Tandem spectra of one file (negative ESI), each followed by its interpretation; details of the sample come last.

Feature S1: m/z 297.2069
tall (above 30% of base peak): m/z 297.2038 [C17H29O4- (precursor)] 121.0300 [C7H5O2-] 89.0170 59.0140 [C2H3O2-]
Annotation?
The ion is C17H29O4-. (p = 0.90). Eluted at 1.9 min. CE 30.

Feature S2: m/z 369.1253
tall (above 30% of base peak): m/z 154.9485 130.0929 97.0997 61.9884 59.0138 [C2H3O2-]
Identity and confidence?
The ion is C14H26ClN2O5S-. Another ion of the same compound would help confirm this. (p = 0.96). Eluted at 0.7 min. CE 30.

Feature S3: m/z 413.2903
tall (above 30% of base peak): m/z 59.0138 [C2H3O2-]
medium (10-30%): m/z 380.2101 104.0987 61.9879
What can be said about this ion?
The ion is C23H41O6-. (p = 0.90). Eluted at 1.2 min. CE 30.

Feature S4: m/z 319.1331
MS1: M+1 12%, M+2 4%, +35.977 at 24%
tall (above 30% of base peak): m/z 277.1228 [C11H21N2O4S- (loss of C2H2O)] 146.0821 [C6H12NO3-] 59.0138 [C2H3O2-]
medium (10-30%): m/z 217.1196 [C9H17N2O4-] 130.0332 [C5H8NOS-] 128.0716 [C6H10NO2-]
short (below 10%): m/z 259.1129 [C11H19N2O3S- (loss of C2H4O2)] 229.1029 221.0836 211.0912 199.1089 [C9H15N2O3-] 195.1003 189.0706 147.0601 [C5H11N2OS-] 129.0669 [C5H9N2O2-] 129.0554 118.0330 71.0502 70.0301 [C3H4NO-] 56.9899
Best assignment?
Ion C13H23N2O5S-, likely [M-H]- of C13H24N2O5S; structure open. Likely class: Carboxylic acids and derivatives. (p = 1.00). Eluted at 0.7 min. CE 30.
Chance of each structure for C13H24N2O5S [M-H]-: CC(=O)OC(C(=O)NCCC(=O)NCCS)C(C)(C)CO (in silico) (0.09); CC(=O)OCC(C)(C)C(O)C(=O)NCCC(=O)NCCS (0.04); other (0.87)

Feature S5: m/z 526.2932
tall (above 30% of base peak): m/z 301.2173 [C20H29O2-]
medium (10-30%): m/z 526.2965 [C27H45NO7P- (precursor)] 257.2268 [C19H29-] 224.0691 [C7H15NO5P-]
short (below 10%): m/z 242.0808 227.2024 [C14H27O2-] 168.0440 99.0456 61.9883
Best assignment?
The ion is C27H45NO7P-. (p = 0.99). Eluted at 1.8 min. CE 30.

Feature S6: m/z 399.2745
tall (above 30% of base peak): m/z 59.0137 [C2H3O2-]
medium (10-30%): m/z 141.0169 130.8512 61.9884
Annotation?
The ion is C22H39O6-. (p = 0.90). Eluted at 1.0 min. CE 30.

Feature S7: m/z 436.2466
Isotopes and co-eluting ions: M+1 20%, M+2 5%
tall (above 30% of base peak): m/z 436.2473 [C20H39NO7P- (precursor)]
medium (10-30%): m/z 171.0062 [C3H8O6P-] 152.9957 [C3H6O5P-]
short (below 10%): m/z 362.2101 [C17H33NO5P- (loss of C3H6O2)] 230.9839 78.9588 [O3P-] 61.9882
Best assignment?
Tentative composition C20H39NO7P-. (p = 0.73). Eluted at 1.3 min. CE 30.

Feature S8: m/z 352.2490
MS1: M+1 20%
tall (above 30% of base peak): m/z 59.0138 [C2H3O2-]
medium (10-30%): m/z 131.0498 [C9H7O-]
short (below 10%): m/z 209.2621 161.0826 [C7H13O4-] 61.9884
What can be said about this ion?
The ion is C20H34NO4-. (p = 0.96). Eluted at 2.0 min. CE 30.

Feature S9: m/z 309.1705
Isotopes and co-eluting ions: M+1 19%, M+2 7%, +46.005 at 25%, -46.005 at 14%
tall (above 30% of base peak): m/z 209.1550 [C13H21O2-] 99.0085 [C4H3O3-]
medium (10-30%): m/z 309.1716 [C17H25O5- (precursor)] 247.1712 [C16H23O2- (loss of CH2O3)] 209.0292 208.1102 [C12H16O3-•] 103.9170 92.9786 59.0138 [C2H3O2-]
Identity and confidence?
Tentative composition C17H25O5-. (p = 0.54). Eluted at 1.0 min. CE 30.

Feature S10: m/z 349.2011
tall (above 30% of base peak): m/z 121.1096 117.8756 89.0240 [C3H5O3-] 60.9391 59.0139 [C2H3O2-]
Annotation?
The ion is C20H29O5-. (p = 0.95). Eluted at 0.8 min. CE 30.

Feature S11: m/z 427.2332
tall (above 30% of base peak): m/z 205.1600 [C14H21O-] 59.0139 [C2H3O2-]
medium (10-30%): m/z 292.7349 75.9906 67.8837
Best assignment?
The ion is C22H35O8-. (p = 0.95). Eluted at 1.1 min. CE 30.

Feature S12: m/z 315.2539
tall (above 30% of base peak): m/z 315.2534 [C18H35O4- (precursor)] 59.0138 [C2H3O2-]
medium (10-30%): m/z 87.0087 [C3H3O3-]
short (below 10%): m/z 297.2437 [C18H33O3- (loss of H2O)] 260.9348 175.8541 97.0665 [C6H9O-] 81.8877
Identity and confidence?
The ion is C18H35O4-. (p = 0.99). Eluted at 1.7 min. CE 30.

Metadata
Source: Caenorhabditis elegans
Mass spectrometer: Thermo Orbitrap ID-X Tribrid
Method: negative mode lipidomics, C18
Genotype: wild type
Material: whole worms (day 1 adults)
Time: day 1 adult
Medium: NGM plates with OP50, 51 mM NaCl
This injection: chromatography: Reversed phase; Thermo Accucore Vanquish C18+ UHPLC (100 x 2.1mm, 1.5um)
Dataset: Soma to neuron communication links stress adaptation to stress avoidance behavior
